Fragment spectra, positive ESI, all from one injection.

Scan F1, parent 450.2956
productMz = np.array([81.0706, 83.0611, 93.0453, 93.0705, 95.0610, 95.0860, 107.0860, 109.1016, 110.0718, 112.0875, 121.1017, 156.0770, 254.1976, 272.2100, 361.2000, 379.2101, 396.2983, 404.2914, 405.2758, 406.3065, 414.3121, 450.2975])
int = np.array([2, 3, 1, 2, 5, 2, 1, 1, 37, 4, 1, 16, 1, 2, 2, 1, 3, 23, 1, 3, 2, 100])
assignment = ["C6H9+", "C4H7N2+", "", "C7H9+", "C5H7N2+", "C7H11+", "", "", "C5H8N3+", "C5H10N3+", "", "C6H10N3O2+", "", "", "", "", "", "C23H38N3O3+ loss of CH2O2", "", "C23H40N3O3+ loss of CO2", "", "C24H40N3O5+ precursor"]
Interpretation: Ion C24H40N3O5+, likely [M+H]+ of C24H39N3O5; structure open. Confidence 0.75. Retention time: 343 s.

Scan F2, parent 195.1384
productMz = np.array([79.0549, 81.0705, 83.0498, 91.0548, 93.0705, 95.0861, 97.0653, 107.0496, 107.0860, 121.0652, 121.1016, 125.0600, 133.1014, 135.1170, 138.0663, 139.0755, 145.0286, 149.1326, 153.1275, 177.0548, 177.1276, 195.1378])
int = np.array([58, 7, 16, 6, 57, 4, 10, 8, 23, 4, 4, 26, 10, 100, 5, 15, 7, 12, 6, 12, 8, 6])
assignment = ["C6H7+", "C6H9+", "C5H7O+", "C7H7+", "C7H9+", "C7H11+", "C6H9O+ loss of C6H10O", "C7H7O+ loss of C5H12O", "C8H11+ loss of C4H8O2", "C8H9O+ loss of C4H10O", "C9H13+ loss of C3H6O2", "C7H9O2+ loss of C5H10", "C10H13+ loss of C2H6O2", "C10H15+ loss of C2H4O2", "", "C8H11O2+ loss of C4H8", "", "C11H17+ loss of CH2O2", "C10H17O+ loss of C2H2O", "", "C12H17O+ loss of H2O", "C12H19O2+ precursor"]
Interpretation: Ion formula C12H19O2+; adduct and structure open. Confidence 1.00. Retention time: 334 s.

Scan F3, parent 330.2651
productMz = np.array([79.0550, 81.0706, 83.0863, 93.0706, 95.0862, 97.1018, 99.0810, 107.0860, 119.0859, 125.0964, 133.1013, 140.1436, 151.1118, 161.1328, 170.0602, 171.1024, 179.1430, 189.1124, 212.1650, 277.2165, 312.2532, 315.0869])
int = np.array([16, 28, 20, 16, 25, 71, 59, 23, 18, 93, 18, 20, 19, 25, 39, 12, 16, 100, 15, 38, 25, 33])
assignment = ["C6H7+", "C6H9+", "C6H11+", "C7H9+", "C7H11+", "C7H13+", "C6H11O+", "C8H11+", "C9H11+", "C8H13O+", "C10H13+", "", "C10H15O+", "C12H17+", "", "C9H15O3+", "C12H19O+", "C9H17O4+", "C12H22NO2+", "C18H29O2+ loss of 2 H2O + NH3", "C18H34NO3+ loss of H2O", ""]
Interpretation: Ion formula C18H36NO4+; adduct and structure open. Confidence 1.00. Retention time: 327 s.

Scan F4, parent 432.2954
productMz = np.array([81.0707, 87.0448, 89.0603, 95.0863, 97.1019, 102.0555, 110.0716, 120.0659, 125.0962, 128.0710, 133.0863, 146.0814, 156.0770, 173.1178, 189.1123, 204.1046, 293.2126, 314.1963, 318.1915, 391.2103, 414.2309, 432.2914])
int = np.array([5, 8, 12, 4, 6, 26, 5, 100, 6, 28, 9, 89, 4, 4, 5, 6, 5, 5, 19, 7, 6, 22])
assignment = ["C6H9+", "C4H7O2+", "C4H9O2+", "C7H11+", "C7H13+", "C4H8NO2+", "", "C4H10NO3+", "C8H13O+", "C6H10NO2+", "C6H13O3+", "C6H12NO3+", "", "C9H17O3+", "C9H17O4+", "", "", "C16H28NO5+", "C15H28NO6+", "", "", ""]
Interpretation: Ion C22H42NO7+, likely [M+H]+ of C22H41NO7; structure open. Confidence 0.91. Retention time: 343 s.

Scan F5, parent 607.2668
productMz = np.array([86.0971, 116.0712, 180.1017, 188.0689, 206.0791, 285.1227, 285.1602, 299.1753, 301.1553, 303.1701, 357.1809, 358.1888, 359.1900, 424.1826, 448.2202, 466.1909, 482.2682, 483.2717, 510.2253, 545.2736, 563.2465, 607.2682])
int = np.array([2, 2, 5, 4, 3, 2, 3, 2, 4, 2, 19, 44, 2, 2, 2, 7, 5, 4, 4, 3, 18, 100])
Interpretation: Unknown. Retention time: 363 s.

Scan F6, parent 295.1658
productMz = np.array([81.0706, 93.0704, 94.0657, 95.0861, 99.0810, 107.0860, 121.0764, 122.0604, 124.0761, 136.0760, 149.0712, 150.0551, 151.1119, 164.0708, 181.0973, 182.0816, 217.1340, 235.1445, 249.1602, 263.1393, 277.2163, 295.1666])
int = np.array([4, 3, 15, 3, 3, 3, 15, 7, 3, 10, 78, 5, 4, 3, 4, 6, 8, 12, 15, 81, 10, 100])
assignment = ["C6H9+", "", "C6H8N+", "", "C6H11O+", "", "C7H9N2+", "C7H8NO+", "C7H10NO+", "C8H10NO+", "C8H9N2O+", "C8H8NO2+", "C10H15O+", "C9H10NO2+", "C9H13N2O2+", "C9H12NO3+", "C13H17N2O+ loss of C2H6O3", "C13H19N2O2+ loss of C2H4O2", "C14H21N2O2+ loss of CH2O2", "C14H19N2O3+ loss of CH4O", "", "C15H23N2O4+ precursor"]
Interpretation: Ion formula C15H23N2O4+; adduct and structure open. Confidence 0.97. Retention time: 359 s.

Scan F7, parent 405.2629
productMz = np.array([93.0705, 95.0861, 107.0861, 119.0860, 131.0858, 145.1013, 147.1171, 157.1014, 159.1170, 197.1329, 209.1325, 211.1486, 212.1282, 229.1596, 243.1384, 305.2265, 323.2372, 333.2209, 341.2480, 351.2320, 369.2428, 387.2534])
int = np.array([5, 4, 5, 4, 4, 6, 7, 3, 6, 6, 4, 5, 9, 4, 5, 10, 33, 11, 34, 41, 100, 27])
assignment = ["C7H9+", "C7H11+", "C8H11+", "C9H11+", "C10H11+", "C11H13+", "C11H15+", "C12H13+", "C12H15+", "C15H17+", "C16H17+", "C16H19+", "", "C16H21O+", "C16H19O2+", "C23H29+", "C23H31O+ loss of CH6O4", "C24H29O+ loss of H8O4", "C23H33O2+ loss of CH2O2 + H2O", "C24H31O2+ loss of 3 H2O", "C24H33O3+ loss of 2 H2O", "C24H35O4+ loss of H2O"]
Interpretation: Level 2: 3a-7,12-diketo-cholanic-acid | C24H36O5 | [M+H]+ | CC(CCC(=O)O)C1CCC2C3C(=O)CC4CC(O)CCC4(C)C3CC(=O)C12C. Retention time: 364 s.

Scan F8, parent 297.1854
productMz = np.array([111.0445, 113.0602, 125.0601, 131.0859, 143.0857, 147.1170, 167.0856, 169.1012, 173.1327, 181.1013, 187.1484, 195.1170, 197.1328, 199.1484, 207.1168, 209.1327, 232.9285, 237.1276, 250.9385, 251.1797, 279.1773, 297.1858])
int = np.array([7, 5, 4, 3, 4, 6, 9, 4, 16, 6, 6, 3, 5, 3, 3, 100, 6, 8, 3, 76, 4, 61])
assignment = ["C6H7O2+", "C6H9O2+", "", "", "", "C11H15+", "C13H11+", "", "C13H17+", "C14H13+", "C14H19+", "", "C15H17+", "", "", "C16H17+ loss of C4H8O2", "", "C17H17O+ loss of C3H8O", "", "C19H23+ loss of CH2O2", "", "C20H25O2+ precursor"]
Interpretation: Ion C20H25O2+, likely [M+H]+ of C20H24O2; structure open. Confidence 0.94. Retention time: 356 s.
Chance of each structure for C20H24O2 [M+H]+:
- CC(C)c1ccc2c(c1)CCC1C3=C(CCC21C)C(=O)OC3 (0.44)
- something else (0.56)

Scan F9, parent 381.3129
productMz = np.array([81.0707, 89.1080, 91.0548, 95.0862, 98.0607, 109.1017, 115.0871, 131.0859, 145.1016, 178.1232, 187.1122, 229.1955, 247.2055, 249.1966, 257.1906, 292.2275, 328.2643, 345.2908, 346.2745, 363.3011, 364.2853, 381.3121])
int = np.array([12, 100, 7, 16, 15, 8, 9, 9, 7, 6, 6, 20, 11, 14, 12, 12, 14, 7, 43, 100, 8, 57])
assignment = ["C6H9+", "C4H13N2+", "C7H7+", "C7H11+", "C5H8NO+", "C8H13+", "C5H11N2O+", "C10H11+", "C11H13+", "C11H16NO+", "C13H15O+", "", "C17H27O+", "C15H25N2O+", "", "C18H30NO2+ loss of C4H11NO", "C22H34NO+ loss of 2 H2O + NH3", "C22H37N2O+ loss of 2 H2O", "C22H36NO2+ loss of H2O + NH3", "C22H39N2O2+ loss of H2O", "C22H38NO3+ loss of NH3", "C22H41N2O3+ precursor"]
Interpretation: Ion formula C22H41N2O3+; adduct and structure open. Confidence 0.95. Retention time: 359 s.
Chance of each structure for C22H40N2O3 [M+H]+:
- CCCCCC(O)C=CC1CCC(=O)C1CCCCC(=O)NCCCCN (in silico) (0.17)
- something else (0.83)

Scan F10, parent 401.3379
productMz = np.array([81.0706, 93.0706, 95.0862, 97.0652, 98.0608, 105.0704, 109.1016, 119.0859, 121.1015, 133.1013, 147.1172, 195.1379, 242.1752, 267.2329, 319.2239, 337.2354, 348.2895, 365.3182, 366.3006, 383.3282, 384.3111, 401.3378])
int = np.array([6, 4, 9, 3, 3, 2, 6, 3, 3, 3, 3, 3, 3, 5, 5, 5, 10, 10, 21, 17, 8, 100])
assignment = ["C6H9+", "C7H9+", "C7H11+", "C6H9O+", "C5H8NO+", "C8H9+", "C8H13+", "C9H11+", "C9H13+", "C10H13+", "C11H15+", "C12H19O2+", "C13H24NO3+", "C17H31O2+", "", "", "C22H38NO2+ loss of 2 H2O + NH3", "C22H41N2O2+ loss of 2 H2O", "C22H40NO3+ loss of H2O + NH3", "C22H43N2O3+ loss of H2O", "C22H42NO4+ loss of NH3", "C22H45N2O4+ precursor"]
Interpretation: Ion C22H45N2O4+, likely [M+H]+ of C22H44N2O4; structure open. Confidence 0.90. Retention time: 370 s.

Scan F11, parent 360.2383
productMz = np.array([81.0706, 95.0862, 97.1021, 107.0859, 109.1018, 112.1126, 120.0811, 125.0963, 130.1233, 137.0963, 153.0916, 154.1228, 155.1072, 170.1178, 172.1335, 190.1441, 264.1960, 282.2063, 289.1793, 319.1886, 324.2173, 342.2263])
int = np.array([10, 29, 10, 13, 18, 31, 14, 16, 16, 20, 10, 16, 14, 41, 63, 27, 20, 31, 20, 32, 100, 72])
assignment = ["C6H9+", "C7H11+", "C7H13+", "C8H11+", "C8H13+", "C7H14N+", "C8H10N+", "C8H13O+", "C7H16NO+", "C9H13O+", "C9H13O2+", "C9H16NO+", "C9H15O2+", "C9H16NO2+", "C9H18NO2+", "C9H20NO3+", "C16H26NO2+ loss of C2H8O4", "C16H28NO3+ loss of C2H6O3", "C18H25O3+ loss of H9NO3", "", "C18H30NO4+ loss of 2 H2O", ""]
Interpretation: Ion C18H34NO6+, likely [M+H]+ of C18H33NO6; structure open. Confidence 0.96. Retention time: 356 s.

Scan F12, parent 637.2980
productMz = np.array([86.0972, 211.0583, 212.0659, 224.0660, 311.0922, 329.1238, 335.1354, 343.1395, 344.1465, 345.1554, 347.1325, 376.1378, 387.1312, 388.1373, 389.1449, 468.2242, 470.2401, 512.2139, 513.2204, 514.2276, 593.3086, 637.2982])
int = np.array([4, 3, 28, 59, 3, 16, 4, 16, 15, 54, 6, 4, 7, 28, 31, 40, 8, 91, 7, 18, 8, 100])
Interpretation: Not annotated. Retention time: 334 s.

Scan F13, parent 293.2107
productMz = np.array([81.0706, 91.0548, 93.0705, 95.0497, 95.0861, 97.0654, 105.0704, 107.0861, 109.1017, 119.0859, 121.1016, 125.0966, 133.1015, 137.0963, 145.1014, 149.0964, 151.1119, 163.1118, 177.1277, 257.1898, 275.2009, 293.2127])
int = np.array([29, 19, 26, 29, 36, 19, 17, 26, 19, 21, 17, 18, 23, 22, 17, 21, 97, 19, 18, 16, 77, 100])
assignment = ["C6H9+", "C7H7+", "C7H9+", "C6H7O+", "C7H11+", "C6H9O+", "C8H9+", "C8H11+", "C8H13+", "C9H11+", "C9H13+", "C8H13O+", "C10H13+", "C9H13O+", "C11H13+", "C10H13O+", "C10H15O+", "C11H15O+", "C12H17O+", "C18H25O+ loss of 2 H2O", "C18H27O2+ loss of H2O", "C18H29O3+ precursor"]
Interpretation: Ion formula C18H29O3+; adduct and structure open. Confidence 1.00. Retention time: 326 s.

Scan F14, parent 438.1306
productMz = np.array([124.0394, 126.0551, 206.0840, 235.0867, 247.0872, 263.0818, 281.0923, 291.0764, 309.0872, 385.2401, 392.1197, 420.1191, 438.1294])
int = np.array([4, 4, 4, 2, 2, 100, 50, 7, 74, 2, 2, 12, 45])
assignment = ["", "C6H8NO2+", "", "", "", "C16H11N2O2+", "C16H13N2O3+", "C17H11N2O3+", "C17H13N2O4+", "", "", "C22H18N3O6+ loss of H2O", "C22H20N3O7+ precursor"]
Interpretation: Ion C22H20N3O7+, likely [M+H]+ of C22H19N3O7; structure open. Confidence 0.94. Retention time: 352 s.
Chance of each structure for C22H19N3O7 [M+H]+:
- O=C(O)CCC(NC(=O)c1cc2c([nH]c3ccccc32)c(-c2ccc(CO)o2)n1)C(=O)O (in silico) (0.21)
- something else (0.79)

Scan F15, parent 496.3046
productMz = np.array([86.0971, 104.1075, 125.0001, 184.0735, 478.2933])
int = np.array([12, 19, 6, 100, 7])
assignment = ["C5H12N+", "C5H14NO+", "C2H6O4P+", "C5H15NO4P+", "C23H45NO7P+ loss of H2O"]
Interpretation: [M+H]+ of PC 15:0, C23H46NO8P. Confidence 0.95. Retention time: 329 s.

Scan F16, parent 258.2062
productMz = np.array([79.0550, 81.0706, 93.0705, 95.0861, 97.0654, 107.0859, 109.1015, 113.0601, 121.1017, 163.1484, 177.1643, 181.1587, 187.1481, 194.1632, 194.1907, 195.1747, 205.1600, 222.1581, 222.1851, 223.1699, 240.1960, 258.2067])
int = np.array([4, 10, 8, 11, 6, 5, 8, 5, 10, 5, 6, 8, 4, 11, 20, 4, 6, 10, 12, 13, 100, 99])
assignment = ["C6H7+", "C6H9+", "C7H9+", "C7H11+", "C6H9O+", "C8H11+", "C8H13+", "C6H9O2+", "C9H13+", "C12H19+ loss of C2H9NO3", "C13H21+ loss of CH7NO3", "C12H21O+ loss of C2H7NO2", "C14H19+ loss of H9NO3", "", "C13H24N+ loss of CH2O2 + H2O", "C13H23O+ loss of CH5NO2", "C14H21O+ loss of 2 H2O + NH3", "", "C14H24NO+ loss of 2 H2O", "C14H23O2+ loss of H2O + NH3", "C14H26NO2+ loss of H2O", "C14H28NO3+ precursor"]
Interpretation: Ion C14H28NO3+, likely [M+H]+ of C14H27NO3; structure open. Confidence 0.90. Retention time: 329 s.
Chance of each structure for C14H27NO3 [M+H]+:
- 4-amino-5-oxotetradecanoic acid, CCCCCCCCCC(=O)C(N)CCC(=O)O (0.10)
- something else (0.90)

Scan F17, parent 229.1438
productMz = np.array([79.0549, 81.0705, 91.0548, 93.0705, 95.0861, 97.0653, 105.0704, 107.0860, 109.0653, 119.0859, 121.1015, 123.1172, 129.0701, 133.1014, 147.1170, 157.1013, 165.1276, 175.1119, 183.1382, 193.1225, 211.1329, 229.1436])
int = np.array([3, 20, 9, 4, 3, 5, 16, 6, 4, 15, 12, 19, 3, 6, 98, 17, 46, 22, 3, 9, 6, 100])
assignment = ["C6H7+", "C6H9+", "C7H7+", "C7H9+", "C7H11+", "C6H9O+", "C8H9+", "C8H11+", "C7H9O+", "C9H11+", "C9H13+", "C9H15+", "C10H9+", "C10H13+ loss of C2H8O4", "C11H15+ loss of CH6O4", "C12H13+ loss of H8O4", "C11H17O+ loss of CH2O2 + H2O", "C12H15O+ loss of 3 H2O", "C11H19O2+ loss of CH2O2", "C12H17O2+ loss of 2 H2O", "", "C12H21O4+ precursor"]
Interpretation: [M+H]+ of C12H20O4. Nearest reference: FA 12:2;O2; the fit is partial. Retention time: 351 s.

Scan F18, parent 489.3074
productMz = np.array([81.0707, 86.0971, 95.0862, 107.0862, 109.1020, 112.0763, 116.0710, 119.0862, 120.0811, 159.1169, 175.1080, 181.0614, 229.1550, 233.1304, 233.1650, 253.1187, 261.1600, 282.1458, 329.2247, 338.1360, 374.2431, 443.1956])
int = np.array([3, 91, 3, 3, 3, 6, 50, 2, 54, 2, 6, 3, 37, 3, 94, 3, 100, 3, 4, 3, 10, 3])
assignment = ["", "C5H12N+", "", "", "", "C6H10NO+", "C5H10NO2+", "", "C8H10N+", "", "C7H15N2O3+", "", "C11H21N2O3+", "", "C14H21N2O+", "", "C15H21N2O2+", "", "", "", "C21H32N3O3+", ""]
Interpretation: Ion C26H41N4O5+, likely [M+H]+ of C26H40N4O5; structure open. Class: Polypeptides. Confidence 0.97. Retention time: 335 s.
Chance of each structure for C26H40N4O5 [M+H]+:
- CCC(C)C(N)C(=O)NC(Cc1ccccc1)C(=O)NC(C(=O)N1CCCC1C(=O)O)C(C)CC (in silico) (0.09)
- CCC(C)C(N)C(=O)NC(Cc1ccccc1)C(=O)NC(CC(C)C)C(=O)N1CCCC1C(=O)O (in silico) (0.03)
- CCC(C)C(NC(=O)C(Cc1ccccc1)NC(=O)C(N)CC(C)C)C(=O)N1CCCC1C(=O)O (in silico) (0.03)
- something else (0.85)

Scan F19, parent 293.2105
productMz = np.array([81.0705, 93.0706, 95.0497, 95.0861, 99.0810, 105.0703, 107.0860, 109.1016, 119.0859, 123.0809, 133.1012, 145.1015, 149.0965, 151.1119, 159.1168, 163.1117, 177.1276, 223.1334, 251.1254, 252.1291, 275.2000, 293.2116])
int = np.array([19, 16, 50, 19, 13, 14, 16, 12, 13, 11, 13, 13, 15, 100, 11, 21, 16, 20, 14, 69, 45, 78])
assignment = ["C6H9+", "C7H9+", "C6H7O+", "C7H11+", "C6H11O+", "C8H9+", "C8H11+", "C8H13+", "C9H11+", "C8H11O+", "C10H13+", "C11H13+", "C10H13O+", "C10H15O+", "C12H15+", "C11H15O+", "C12H17O+", "C13H19O3+ loss of C5H10", "", "", "C18H27O2+ loss of H2O", "C18H29O3+ precursor"]
Interpretation: Ion formula C18H29O3+; adduct and structure open. Confidence 0.93. Retention time: 350 s.

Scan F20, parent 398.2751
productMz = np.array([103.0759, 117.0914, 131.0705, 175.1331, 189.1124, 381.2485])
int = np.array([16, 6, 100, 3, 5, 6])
assignment = ["C5H11O2+", "C6H13O2+", "C6H11O3+", "", "C9H17O4+", "C18H37O8+ loss of NH3"]
Interpretation: Ion C18H40NO8+, likely [M+NH4]+ of C18H36O8; structure open. Confidence 0.97. Retention time: 331 s.
Chance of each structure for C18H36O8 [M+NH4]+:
- CC(O)COC(C)COC(C)COC(C)COC(C)COC(C)C(=O)O (in silico) (0.14)
- CC(O)COC(C)COC(C)COC(C)C(=O)OC(C)COC(C)CO (0.05)
- something else (0.81)

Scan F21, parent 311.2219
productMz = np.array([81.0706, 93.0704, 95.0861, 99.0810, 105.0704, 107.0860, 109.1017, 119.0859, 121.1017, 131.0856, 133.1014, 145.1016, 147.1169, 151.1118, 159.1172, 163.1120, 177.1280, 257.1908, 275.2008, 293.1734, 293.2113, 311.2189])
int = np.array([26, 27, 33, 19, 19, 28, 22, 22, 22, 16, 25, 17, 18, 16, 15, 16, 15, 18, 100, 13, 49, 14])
assignment = ["C6H9+", "C7H9+", "C7H11+", "C6H11O+", "C8H9+", "C8H11+", "C8H13+", "C9H11+", "C9H13+", "C10H11+", "C10H13+", "C11H13+", "C11H15+", "C10H15O+", "C12H15+", "C11H15O+", "C12H17O+", "C18H25O+ loss of 3 H2O", "C18H27O2+ loss of 2 H2O", "", "C18H29O3+ loss of H2O", "C18H31O4+ precursor"]
Interpretation: Ion formula C18H31O4+; adduct and structure open. Confidence 1.00. Retention time: 337 s.

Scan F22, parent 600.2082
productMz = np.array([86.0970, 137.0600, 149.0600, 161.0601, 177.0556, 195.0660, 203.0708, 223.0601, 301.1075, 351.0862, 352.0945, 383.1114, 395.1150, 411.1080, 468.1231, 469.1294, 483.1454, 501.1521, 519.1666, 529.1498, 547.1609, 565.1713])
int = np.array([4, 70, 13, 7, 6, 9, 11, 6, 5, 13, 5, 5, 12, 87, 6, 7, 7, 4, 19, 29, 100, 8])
assignment = ["", "C8H9O2+", "C9H9O2+", "C10H9O2+", "C10H9O3+", "C10H11O4+", "C12H11O3+", "C11H11O5+", "C17H17O5+", "C20H15O6+", "", "", "C22H19O7+", "C22H19O8+", "", "C28H21O7+", "C29H23O7+", "", "C29H27O9+ loss of CH7NO3", "C30H25O9+ loss of H9NO3", "C30H27O10+ loss of 2 H2O + NH3", "C30H29O11+ loss of H2O + NH3"]
Interpretation: Ion C30H34NO12+, likely [M+NH4]+ of C30H30O12; structure open. Confidence 0.91. Retention time: 339 s.

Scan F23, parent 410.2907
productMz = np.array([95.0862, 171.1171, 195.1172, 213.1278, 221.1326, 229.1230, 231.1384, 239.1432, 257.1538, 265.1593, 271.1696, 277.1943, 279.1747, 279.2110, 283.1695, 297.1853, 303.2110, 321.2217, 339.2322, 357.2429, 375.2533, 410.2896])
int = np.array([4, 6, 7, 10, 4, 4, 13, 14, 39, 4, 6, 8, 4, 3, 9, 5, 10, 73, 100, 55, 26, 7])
assignment = ["", "C13H15+", "C15H15+", "C15H17O+", "C17H17+", "", "", "", "", "", "", "", "", "", "", "C20H25O2+", "", "C23H29O+ loss of H11NO4", "C23H31O2+ loss of H9NO3", "C23H33O3+ loss of 2 H2O + NH3", "C23H35O4+ loss of H2O + NH3", "C23H40NO5+ precursor"]
Interpretation: Ion C23H40NO5+, likely [M+NH4]+ of C23H36O5; structure open. Confidence 0.98. Retention time: 372 s.
Chance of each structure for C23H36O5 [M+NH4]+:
- CC(CC(=O)O)C1CCC2C3C(=O)CC4CC(O)CCC4(C)C3CC(O)C12C (0.48)
- CC12CCC(O)CC1CC(=O)C1C2CC(O)C2(C)C(CCCC(=O)O)CCC12 (0.05)
- CC(CCC(=O)O)C1CCC2C3C(O)CC4CC(O)CCC4(C)C3CC3OC312 (0.04)
- something else (0.43)

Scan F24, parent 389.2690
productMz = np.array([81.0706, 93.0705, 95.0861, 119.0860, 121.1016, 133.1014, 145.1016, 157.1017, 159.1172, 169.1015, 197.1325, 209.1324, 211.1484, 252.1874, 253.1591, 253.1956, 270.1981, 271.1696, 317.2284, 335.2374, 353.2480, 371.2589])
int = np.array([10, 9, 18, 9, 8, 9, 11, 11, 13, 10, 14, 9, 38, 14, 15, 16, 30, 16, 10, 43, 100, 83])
assignment = ["C6H9+", "C7H9+", "C7H11+", "C9H11+", "C9H13+", "C10H13+", "C11H13+", "C12H13+", "C12H15+", "C13H13+", "C15H17+", "C16H17+", "C16H19+", "C19H24+•", "", "C19H25+", "C19H26O+•", "C18H23O2+", "C24H29+ loss of H8O4", "C24H31O+ loss of 3 H2O", "C24H33O2+ loss of 2 H2O", "C24H35O3+ loss of H2O"]
Interpretation: Ion formula C24H37O4+; adduct and structure open. Confidence 1.00. Retention time: 357 s.

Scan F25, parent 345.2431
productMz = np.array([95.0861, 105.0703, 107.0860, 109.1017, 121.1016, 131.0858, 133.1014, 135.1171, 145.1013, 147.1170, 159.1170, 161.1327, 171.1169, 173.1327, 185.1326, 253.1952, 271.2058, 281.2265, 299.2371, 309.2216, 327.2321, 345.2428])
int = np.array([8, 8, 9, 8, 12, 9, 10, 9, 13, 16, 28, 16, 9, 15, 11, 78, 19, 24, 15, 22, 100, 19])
assignment = ["C7H11+", "C8H9+", "C8H11+", "C8H13+", "C9H13+", "C10H11+", "C10H13+", "C10H15+", "C11H13+", "C11H15+", "C12H15+", "C12H17+", "C13H15+", "C13H17+", "C14H17+", "C19H25+ loss of C3H8O3", "C19H27O+ loss of C3H6O2", "C21H29+ loss of CH2O2 + H2O", "C21H31O+ loss of CH2O2", "C22H29O+ loss of 2 H2O", "C22H31O2+ loss of H2O", "C22H33O3+ precursor"]
Interpretation: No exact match. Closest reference: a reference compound, CC1(C(=O)O)CCCC2(C)C1CCC13CC(CCC21)C1(CO)OC31 ([M+H-H2O]+ 317.2111), shifted by +28.0313 (+C2H4). Ion formula C22H33O3+. The scaffold is a hypothesis. Retention time: 357 s.

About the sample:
Source: Mus musculus
Instrument: Q Exactive
Study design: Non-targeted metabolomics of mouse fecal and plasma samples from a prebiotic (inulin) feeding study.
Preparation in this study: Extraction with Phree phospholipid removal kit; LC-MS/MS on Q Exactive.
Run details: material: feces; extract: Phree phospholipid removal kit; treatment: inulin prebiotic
Dataset: Plasma and Fecal Samples
